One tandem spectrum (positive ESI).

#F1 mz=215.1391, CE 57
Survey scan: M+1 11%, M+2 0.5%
70.066: 999 C4H8N+ (loss of C6H11NO3)
215.139: 296 precursor
156.085: 66
72.081: 35
116.071: 35
96.053: 24
155.081: 22
142.004: 21
128.090: 21
Result: The ion is C10H19N2O3+. Class: Carboxylic acids and derivatives. (p = 1.00). Retention 2.5 min.

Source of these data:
Instrument: Thermo Q Exactive HF hybrid Orbitrap
Run type: pooled QC
Sample metadata: sample source: bacterial growth media; chromatography: HILIC; ACQUITY UPLC BEH Amide (150 x 2.1mm,1.7um); factor: Pool
Study: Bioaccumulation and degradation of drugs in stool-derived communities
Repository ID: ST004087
